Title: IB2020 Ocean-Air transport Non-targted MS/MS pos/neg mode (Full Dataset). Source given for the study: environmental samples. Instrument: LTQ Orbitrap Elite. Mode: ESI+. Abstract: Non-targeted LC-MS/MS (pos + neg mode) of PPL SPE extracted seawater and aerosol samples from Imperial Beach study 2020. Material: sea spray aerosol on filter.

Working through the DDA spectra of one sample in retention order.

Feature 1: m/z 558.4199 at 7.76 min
57.0332 5 C3H5O+
59.0488 67 C3H7O+
87.0433 2
99.0802 4
101.0953 3
115.0751 10 C6H11O2+
117.0906 100 C6H13O2+
135.1015 4
157.1226 2
158.1188 2
175.1324 29 C9H19O3+
233.1793 7
251.1911 2
435.7744 1
Interpretation: [M+NH4]+ of C27H56O10: PPG (9), CC(O)COC(C)COC(C)COC(C)COC(C)COC(C)COC(C)COC(C)COC(C)CO.
Structure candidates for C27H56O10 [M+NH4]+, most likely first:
- 0.95 PPG (9), CC(O)COC(C)COC(C)COC(C)COC(C)COC(C)COC(C)COC(C)COC(C)CO
- 0.05 other

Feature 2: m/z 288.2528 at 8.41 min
70.0648 4 C4H8N+
88.0753 100 C4H10NO+
89.0785 3
106.0859 25 C4H12NO2+
227.2002 70 C14H27O2+
228.2036 8
288.2540 34 C16H34NO3+ (precursor)
Interpretation: Lauryl diethanolamide, CCCCCCCCCCCC(=O)N(CCO)CCO or a close isomer (C16H33NO3, [M+H]+).
Structure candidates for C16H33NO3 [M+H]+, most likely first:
- 0.15 Lauryl diethanolamide, CCCCCCCCCCCC(=O)N(CCO)CCO
- 0.85 other

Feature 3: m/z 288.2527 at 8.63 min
70.0648 3 C4H8N+
88.0753 58 C4H10NO+
95.0850 1
106.0859 100 C4H12NO2+
109.1009 1
183.1739 1
227.2001 44 C14H27O2+
228.2034 2
270.2422 5 C16H32NO2+
279.0219 1
288.2520 25 C16H34NO3+ (precursor)
Interpretation: Lauryl diethanolamide, C16H33NO3, [M+H]+, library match (level 2). SMILES CCCCCCCCCCCC(=O)N(CCO)CCO Chain isomers are possible.

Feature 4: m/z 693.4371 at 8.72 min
345.1836 1
357.1452 1
358.1479 1
359.1436 1
385.2157 1
403.2270 1
443.2551 1
621.4161 20 C30H62NaO11+
622.4189 8
623.4246 1
693.4367 100 C33H66NaO13+ (precursor)
Interpretation: C33H66NaO13+; most likely C33H66O13 as [M+Na]+. No structure assigned. Another ion of the same compound would help confirm this.

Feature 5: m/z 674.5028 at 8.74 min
57.0333 5 C3H5O+
59.0488 74 C3H7O+
87.0435 2
99.0795 4 C6H11O+
101.0953 4 C6H13O+
115.0745 10 C6H11O2+
117.0905 100 C6H13O2+
135.1012 3
157.1225 3
158.1175 2
175.1323 25 C9H19O3+
233.1787 7
279.1844 3
431.1363 5
Interpretation: [M+NH4]+ of C33H68O12: PPG (11), CC(O)COC(C)COC(C)COC(C)COC(C)COC(C)COC(C)COC(C)COC(C)COC(C)COC(C)CO.
Structure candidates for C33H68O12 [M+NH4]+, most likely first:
- 0.93 PPG (11), CC(O)COC(C)COC(C)COC(C)COC(C)COC(C)COC(C)COC(C)COC(C)COC(C)COC(C)CO
- 0.07 other

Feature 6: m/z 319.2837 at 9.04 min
57.0696 12 C4H9+
71.0852 21 C5H11+
72.0885 1
73.0645 1 C4H9O+
83.0852 1
85.1008 20 C6H13+
89.0593 100
90.0627 4
97.1006 2 C7H13+
99.1168 2 C7H15+
107.0699 12 C4H11O3+
130.0859 3
133.0857 23
134.0889 2
151.0962 33 C6H15O4+
152.0997 2
273.2206 1
301.2162 1
Interpretation: Neutral formula C18H38O4 ([M+H]+); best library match Triethylene Glycol Monododecyl Ether, SMILES CCCCCCCCCCCCOCCOCCOCCO. Chain isomers are possible.

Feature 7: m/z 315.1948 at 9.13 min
131.0854 1 C10H11+
145.0646 1 C10H9O+
147.0803 2 C10H11O+
187.1115 83 C13H15O+
199.1115 4 C14H15O+
213.1269 2 C15H17O+
227.1428 5 C16H19O+
227.1778 1 C17H23+
251.1790 1 C19H23+
269.1896 13 C19H25O+
273.1482 2 C17H21O3+
315.1949 100 C20H27O3+ (precursor)
Interpretation: 1,4a-dimethyl-9-oxo-7-propan-2-yl-3,4,10,10a-tetrahydro-2H-phenanthrene-1-carboxylic acid, C20H26O3, [M+H]+, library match (level 2). SMILES c1cc(C(C)C)cc2c1C1(C)CCCC(C)(C(=O)O)C1CC2=O

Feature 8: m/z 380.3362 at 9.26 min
57.0705 8 C4H9+
71.0852 27 C5H11+
85.1008 23 C6H13+
89.0594 100
90.0627 8
107.0700 14 C4H11O3+
133.0855 70
134.0890 11
151.0966 14 C6H15O4+
177.1116 12
195.1226 39 C8H19O5+
324.2890 9
363.3098 6 C20H43O5+
Interpretation: 3,6,9,12-Tetraoxatetracosan-1-ol, CCCCCCCCCCCCOCCOCCOCCOCCO or a close isomer (C20H42O5, [M+NH4]+).
Structure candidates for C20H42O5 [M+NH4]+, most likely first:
- 0.40 3,6,9,12-Tetraoxatetracosan-1-ol, CCCCCCCCCCCCOCCOCCOCCOCCO
- 0.05 2-[2-[2-[2-(5-methylundecoxy)ethoxy]ethoxy]ethoxy]ethanol, CCCCCCC(C)CCCCOCCOCCOCCOCCO
- 0.55 other

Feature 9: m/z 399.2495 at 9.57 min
55.0539 4
57.0696 13 C4H9+
59.0488 1 C3H7O+
83.0852 18 C6H11+
84.0885 1
98.9838 8 H4O4P+
101.0957 30 C6H13O+
102.0991 2
124.9995 5 C2H6O4P+
142.1225 2
143.0101 23 C2H8O5P+
199.0727 100 C6H16O5P+
200.0760 6
225.0883 2 C8H18O5P+
243.0987 4 C8H20O6P+
299.1613 15 C12H28O6P+
300.1652 2
Interpretation: Tri(butoxyethyl)phosphate, C18H39O7P, [M+H]+, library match (level 2). SMILES CCCCOCCOP(=O)(OCCOCCCC)OCCOCCCC

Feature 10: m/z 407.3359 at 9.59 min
57.0695 11 C4H9+
69.0695 2 C5H9+
71.0852 19 C5H11+
72.0884 2
73.0644 3 C4H9O+
83.0851 2 C6H11+
85.1008 18 C6H13+
86.1042 2
87.0436 2 C4H7O2+
89.0593 100
90.0625 7
97.1008 3 C7H13+
99.1163 2 C7H15+
107.0699 9
111.1163 2 C8H15+
113.1322 1 C8H17+
117.0905 2 C6H13O2+
127.1480 1 C9H19+
130.0857 3
133.0856 57
134.0889 6
151.0961 6 C6H15O4+
177.1116 8
178.1163 1
195.1223 4 C8H19O5+
239.1483 5 C10H23O6+
240.1544 1
407.3394 1 C22H47O6+ (precursor)
Interpretation: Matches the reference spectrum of Laureth-5. Formula C22H46O6, ion [M+H]+, structure CCCCCCCCCCCCOCCOCCOCCOCCOCCO. The spectrum does not place double bonds or branches.

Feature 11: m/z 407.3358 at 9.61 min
57.0696 10 C4H9+
69.0695 1 C5H9+
71.0852 18 C5H11+
72.0886 1
73.0644 3 C4H9O+
83.0852 2 C6H11+
85.1008 18 C6H13+
86.1042 2
87.0436 2 C4H7O2+
89.0593 100
90.0626 7
91.0748 1
97.1007 2 C7H13+
99.1164 2 C7H15+
107.0700 9
111.1164 3 C8H15+
113.1319 1 C8H17+
117.0906 2 C6H13O2+
130.0859 4
133.0857 56
134.0889 6
151.0963 5 C6H15O4+
177.1120 8
195.1224 4 C8H19O5+
239.1484 6 C10H23O6+
240.1508 1
407.3350 1 C22H47O6+ (precursor)
Interpretation: Level 2: Laureth-5 | C22H46O6 | [M+H]+ | CCCCCCCCCCCCOCCOCCOCCOCCOCCO Chain, branch and double-bond positions are not determined.

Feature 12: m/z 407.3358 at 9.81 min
57.0696 11 C4H9+
69.0695 2 C5H9+
71.0851 20 C5H11+
72.0886 2
73.0644 4 C4H9O+
83.0851 2 C6H11+
85.1007 20 C6H13+
86.1041 2
87.0435 2 C4H7O2+
89.0593 100
90.0626 6
97.1008 4 C7H13+
99.1162 2 C7H15+
107.0698 9
111.1165 2 C8H15+
113.1320 2 C8H17+
117.0906 2 C6H13O2+
130.0858 4
133.0855 59
134.0888 6
149.1168 1
151.0960 6 C6H15O4+
177.1116 9
195.1223 5 C8H19O5+
239.1483 7 C10H23O6+
365.0921 1
407.3397 2 C22H47O6+ (precursor)
Interpretation: [M+H]+, C22H46O6, CCCCCCCCCCCCOCCOCCOCCOCCOCCO, Laureth-5 [level 2] Chain, branch and double-bond positions are not determined.
